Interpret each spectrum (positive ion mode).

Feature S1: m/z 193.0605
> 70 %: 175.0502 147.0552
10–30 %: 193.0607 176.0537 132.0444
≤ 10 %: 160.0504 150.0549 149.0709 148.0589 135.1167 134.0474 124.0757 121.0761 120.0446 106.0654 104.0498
The ion is C9H9N2O3+. Retention 310 s.
Fragment ions: 193.0607 C9H9N2O3+ precursor; 175.0502 C9H7N2O2+; 150.0549 C8H8NO2+; 149.0709 C8H9N2O+; 147.0552 C8H7N2O+; 132.0444 C8H6NO+; 120.0446 C7H6NO+; 106.0654 C7H8N+

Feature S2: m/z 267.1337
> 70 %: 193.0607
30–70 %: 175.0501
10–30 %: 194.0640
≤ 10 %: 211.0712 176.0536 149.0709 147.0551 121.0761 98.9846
C13H19N2O4+; most likely C13H18N2O4 as [M+H]+. No structure assigned. Retention 312 s.
Fragment ions: 211.0712 C9H11N2O4+; 193.0607 C9H9N2O3+; 149.0709 C8H9N2O+; 147.0551 C8H7N2O+; 121.0761 C7H9N2+
Candidates for C13H18N2O4 [M+H]+, with the chance of each: N,N-bis(ethoxycarbonyl)-4-methyl-1,3-phenylenediamine, CCOC(=O)Nc1ccc(C)c(NC(=O)OCC)c1 (12%); other (88%)

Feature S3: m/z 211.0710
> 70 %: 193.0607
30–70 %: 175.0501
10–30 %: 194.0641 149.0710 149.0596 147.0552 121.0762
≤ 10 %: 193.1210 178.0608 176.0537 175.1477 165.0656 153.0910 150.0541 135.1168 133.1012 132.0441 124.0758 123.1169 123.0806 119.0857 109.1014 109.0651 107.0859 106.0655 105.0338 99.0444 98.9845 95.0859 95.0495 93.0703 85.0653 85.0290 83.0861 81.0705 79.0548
The ion is C9H11N2O4+. Class: Benzene and substituted derivatives. Retention 313 s.
Fragment ions: 193.0607 C9H9N2O3+; 175.0501 C9H7N2O2+; 150.0541 C8H8NO2+; 149.0710 C8H9N2O+; 147.0552 C8H7N2O+; 124.0758 C7H10NO+; 121.0762 C7H9N2+; 106.0655 C7H8N+; 105.0338 C7H5O+; 99.0444 C5H7O2+; 95.0859 C7H11+; 81.0705 C6H9+

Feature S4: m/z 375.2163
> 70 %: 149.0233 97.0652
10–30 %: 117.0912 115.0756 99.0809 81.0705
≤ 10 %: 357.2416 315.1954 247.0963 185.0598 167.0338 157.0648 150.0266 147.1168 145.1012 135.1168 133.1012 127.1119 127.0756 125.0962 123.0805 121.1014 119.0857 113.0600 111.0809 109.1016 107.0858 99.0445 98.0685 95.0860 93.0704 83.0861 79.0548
The ion is C22H31O5+. Retention 318 s.
Fragment ions: 247.0963 C14H15O4+; 167.0338 C8H7O4+; 149.0233 C8H5O3+; 117.0912 C6H13O2+; 115.0756 C6H11O2+; 109.1016 C8H13+; 99.0809 C6H11O+; 97.0652 C6H9O+; 95.0860 C7H11+; 81.0705 C6H9+

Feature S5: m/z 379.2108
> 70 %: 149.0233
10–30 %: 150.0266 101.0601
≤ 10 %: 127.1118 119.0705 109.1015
C21H31O6+; most likely C21H30O6 as [M+H]+. No structure assigned. Class: Benzene and substituted derivatives. Retention 324 s.
Fragment ions: 149.0233 C8H5O3+; 127.1118 C8H15O+; 119.0705 C5H11O3+; 109.1015 C8H13+; 101.0601 C5H9O2+
Candidates for C21H30O6 [M+H]+, with the chance of each: CCCCCCCCOC(=O)c1ccccc1C(=O)OCCCCC(=O)O (in silico) (10%); other (90%)

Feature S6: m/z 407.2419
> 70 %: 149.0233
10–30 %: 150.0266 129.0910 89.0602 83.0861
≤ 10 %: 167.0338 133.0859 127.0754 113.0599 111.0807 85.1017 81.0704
C23H35O6+; most likely C23H34O6 as [M+H]+. No structure assigned. Retention 329 s.
Fragment ions: 167.0338 C8H7O4+; 149.0233 C8H5O3+; 129.0910 C7H13O2+; 111.0807 C7H11O+; 83.0861 C6H11+

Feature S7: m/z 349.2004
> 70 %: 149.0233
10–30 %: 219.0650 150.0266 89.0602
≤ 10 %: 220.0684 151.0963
C20H29O5+; most likely C20H28O5 as [M+H]+. No structure assigned. Class: Benzene and substituted derivatives. Retention 331 s.
Fragment ions: 219.0650 C12H11O4+; 149.0233 C8H5O3+

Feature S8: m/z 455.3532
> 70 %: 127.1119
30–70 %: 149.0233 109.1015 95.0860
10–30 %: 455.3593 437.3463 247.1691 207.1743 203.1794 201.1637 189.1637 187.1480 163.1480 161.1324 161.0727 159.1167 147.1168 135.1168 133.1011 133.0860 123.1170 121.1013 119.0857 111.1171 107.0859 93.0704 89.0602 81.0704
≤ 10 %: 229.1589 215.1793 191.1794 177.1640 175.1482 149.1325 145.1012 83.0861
C30H47O3+; most likely C30H46O3 as [M+H]+. No structure assigned. Class: Prenol lipids. Retention 338 s.
Fragment ions: 247.1691 C16H23O2+; 229.1589 C16H21O+; 215.1793 C16H23+; 207.1743 C14H23O+; 203.1794 C15H23+; 201.1637 C15H21+; 191.1794 C14H23+; 189.1637 C14H21+; 187.1480 C14H19+; 177.1640 C13H21+; 175.1482 C13H19+; 163.1480 C12H19+; 161.1324 C12H17+; 159.1167 C12H15+; 149.1325 C11H17+; 149.0233 C8H5O3+; 147.1168 C11H15+; 145.1012 C11H13+; 135.1168 C10H15+; 127.1119 C8H15O+; 123.1170 C9H15+; 119.0857 C9H11+; 111.1171 C8H15+; 109.1015 C8H13+; 107.0859 C8H11+; 95.0860 C7H11+; 93.0704 C7H9+; 83.0861 C6H11+; 81.0704 C6H9+

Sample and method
Listed for the study as a whole: Homo sapiens, environmental samples
MS platform: Orbitrap (Q-Exactive)
Study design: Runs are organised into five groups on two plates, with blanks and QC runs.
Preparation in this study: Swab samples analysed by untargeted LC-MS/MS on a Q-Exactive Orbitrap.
Material: swab
